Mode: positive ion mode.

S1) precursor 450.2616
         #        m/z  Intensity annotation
         1    81.0706         21    C6H9+
         2    91.0549          8    C7H7+
         3    93.0704         13    C7H9+
         4    95.0860         23   C7H11+
         5   107.0859         12   C8H11+
         6   109.0654          8   C7H9O+
         7   109.1014         17   C8H13+
         8   119.0858         11   C9H11+
         9   121.1015         14
        10   123.1172          9   C9H15+
        11   133.1011         12
        12   135.1169         10  C10H15+
        13   147.1171          9  C11H15+
        14   159.1170          9  C12H15+
        15   278.2479          9 C18H32NO+
        16   309.2426        100 C19H33O3+
        17   397.2415          8
        18   415.2560          9
-> lysophosphatidylethanolamine; LPE 16:2; C21H40NO7P; [M+H]+. Double-bond position and branching are not determined. Retention time: 570 s.

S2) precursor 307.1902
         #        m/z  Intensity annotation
         1    79.0548         53    C6H7+
         2    81.0705        100    C6H9+
         3    93.0704         86    C7H9+
         4    95.0861         90   C7H11+
         5   107.0859         66   C8H11+
         6   109.1016         54   C8H13+
         7   119.0859         40   C9H11+
         8   121.1014         86
         9   131.0856         40  C10H11+
        10   133.1014         47
        11   135.1170         69  C10H15+
        12   145.1011         52
        13   149.1326         46  C11H17+
        14   159.1168         45  C12H15+
        15   167.0704         68 C9H11O3+
        16   215.1794         80 C16H23+ (loss of C2H4O4)
        17   289.1800         73 C18H25O3+ (loss of H2O)
        18   307.1908         46 C18H27O4+ (precursor)
-> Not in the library, but it fragments like 4-hydroxy-6-[2-(2-methyl-1,2,4a,5,6,7,8,8a-octahydronaphthalen-1-yl)ethyl]oxan-2-one (CC1C=CC2CCCCC2C1CCC1CC(O)CC(=O)O1) offset by +13.9793 = +O -H2. That gives C18H26O4 ([M+H]+). The link is tentative. Retention time: 577 s.

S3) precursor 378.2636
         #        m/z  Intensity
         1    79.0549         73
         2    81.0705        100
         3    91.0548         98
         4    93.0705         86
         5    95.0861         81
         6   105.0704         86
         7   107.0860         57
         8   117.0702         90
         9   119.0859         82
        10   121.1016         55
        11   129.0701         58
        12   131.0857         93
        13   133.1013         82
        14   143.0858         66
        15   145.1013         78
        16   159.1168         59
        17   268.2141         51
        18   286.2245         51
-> No confident match or formula. Retention time: 600 s.

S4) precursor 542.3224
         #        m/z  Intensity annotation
         1    81.0706          5    C6H9+
         2    86.0971         24  C5H12N+
         3    93.0703          5    C7H9+
         4    95.0861          6   C7H11+
         5   104.1074         80 C5H14NO+
         6   105.0704          5    C8H9+
         7   107.0860          5   C8H11+
         8   109.1016          4   C8H13+
         9   119.0861          5   C9H11+
        10   121.1016          7
        11   125.0000          9 C2H6O4P+
        12   133.1012          4
        13   135.0807          5  C9H11O+
        14   159.0802          4 C11H11O+
        15   184.0734        100 C5H15NO4P+
        16   483.2480          9
        17   524.3124          5
        18   542.3273         17 C28H49NO7P+ (precursor)
-> Likely formula C28H48NO7P ([M+H]+, ion C28H49NO7P+). Likely class: Glycerophospholipids. Confidence 0.97. Retention time: 603 s.

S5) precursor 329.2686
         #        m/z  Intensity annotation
         1    79.0549         24    C6H7+
         2    81.0705         82    C6H9+
         3    83.0861         50   C6H11+
         4    93.0705         42    C7H9+
         5    95.0861         61   C7H11+
         6    97.0653         18   C6H9O+
         7    97.1017         39   C7H13+
         8   107.0860         44   C8H11+
         9   109.1016         38   C8H13+
        10   121.1015        100
        11   123.1171         29   C9H15+
        12   135.1170         82  C10H15+
        13   137.1326         23  C10H17+
        14   149.1325         31  C11H17+
        15   219.2109         90  C16H27+
        16   237.2213         66 C16H29O+ (loss of C3H8O3)
        17   268.2633         16
        18   311.2579         69
-> Ion formula C19H37O4+; adduct and structure open. Likely class: Glycerolipids. Confidence 1.00. Retention time: 607 s.

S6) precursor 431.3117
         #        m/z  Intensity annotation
         1    81.0705          4    C6H9+
         2    88.0399          4 C3H6NO2+
         3    95.0860          4   C7H11+
         4    97.1017          5   C7H13+
         5   106.0503         43 C3H8NO3+
         6   116.0345         17 C4H6NO3+
         7   145.0608        100 C5H9N2O3+
         8   163.0713          8 C5H11N2O4+
         9   187.0714          5 C7H11N2O4+
        10   233.2264          5  C17H29+
        11   251.2370          5 C17H31O+
        12   280.2635         22
        13   298.2740         26
        14   326.2689         27
        15   395.2906         13
        16   413.3011         24
-> Likely formula C22H42N2O6 ([M+H]+, ion C22H43N2O6+). Likely class: Carboxylic acids and derivatives. Confidence 0.99. Retention time: 617 s.
Possible structures for C22H42N2O6 [M+H]+ (probability): N-3-hydroxy-13-methyl-hexadecanoyl glycyl-serine, CC(C)CCCCCCCCCCCC(O)CC(=O)NCC(=O)NC(CO)C(=O)O: 0.30 | CCCCCCCCCCCCCCC(O)CC(=O)NCC(=O)NC(CO)C(=O)O (in silico): 0.03 | CCCC(C)CCCCCCCCCC(O)CC(=O)NCC(=O)NC(CO)C(=O)O: 0.03 | not listed: 0.64

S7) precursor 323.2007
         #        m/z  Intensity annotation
         1    81.0706         10    C6H9+
         2    93.0705          5    C7H9+
         3    95.0495          6   C6H7O+
         4    95.0861          9   C7H11+
         5   105.0701          7    C8H9+
         6   107.0860          9   C8H11+
         7   109.0652          5   C7H9O+
         8   109.1016          6   C8H13+
         9   119.0859          7   C9H11+
        10   121.1013          6
        11   125.0963          8  C8H13O+
        12   133.1013        100
        13   145.1012         11
        14   157.1013          5  C12H13+
        15   161.0961          7 C11H13O+
        16   279.1946          8
        17   305.2480          5
        18   323.2008          9 C22H27O2+ (precursor)
-> Ion formula C22H27O2+; adduct and structure open. Confidence 0.98. Retention time: 628 s.

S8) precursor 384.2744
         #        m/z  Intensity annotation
         1    81.0705          8    C6H9+
         2    83.0861          6   C6H11+
         3    93.0704          6    C7H9+
         4    95.0861          7   C7H11+
         5   109.1017          6   C8H13+
         6   117.0550        100  C5H9O3+
         7   121.0651         15   C8H9O+
         8   133.0648          9   C9H9O+
         9   133.1014          6
        10   135.0809          6  C9H11O+
        11   137.0269          6
        12   149.0964         19 C10H13O+
        13   165.0911         11 C10H13O2+
        14   177.0909         12 C11H13O2+
        15   203.0473         11
        16   255.1229         53 C13H19O5+
        17   273.1247         13
        18   338.3419          9
-> Likely formula C21H34O5 ([M+NH4]+, ion C21H38NO5+). Likely class: Benzene and substituted derivatives. Confidence 0.93. Retention time: 647 s.
Possible structures for C21H34O5 [M+NH4]+ (probability): COC(=O)COCCOCCOc1ccc(C(C)(C)CC(C)(C)C)cc1 (in silico): 0.17 | not listed: 0.83

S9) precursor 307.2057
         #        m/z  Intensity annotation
         1    81.0705         51    C6H9+
         2    95.0497         51   C6H7O+
         3    95.0859         38   C7H11+
         4   105.0703         65    C8H9+
         5   107.0860         40   C8H11+
         6   119.0859         66   C9H11+
         7   121.1015         39
         8   133.1014        100
         9   143.0858         64  C11H11+
        10   145.1013         52
        11   157.1015         49  C12H13+
        12   159.1168         47  C12H15+
        13   169.1011         49  C13H13+
        14   173.1325         43  C13H17+
        15   182.1095         38 C14H14+•
        16   197.1328         47  C15H17+
        17   221.1329         38 C17H17+ (loss of C5H10O)
        18   307.2059         94 C22H27O+ (precursor)
-> Best ion formula, uncertain: C22H27O+. Confidence 0.81. Retention time: 658 s.

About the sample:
Source given for the study: environmental samples
Acquired on: Q Exactive
Preparation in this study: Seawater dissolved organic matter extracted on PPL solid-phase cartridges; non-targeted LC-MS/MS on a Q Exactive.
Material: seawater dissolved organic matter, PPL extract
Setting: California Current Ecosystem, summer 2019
Extract: PPL solid-phase extraction
Title: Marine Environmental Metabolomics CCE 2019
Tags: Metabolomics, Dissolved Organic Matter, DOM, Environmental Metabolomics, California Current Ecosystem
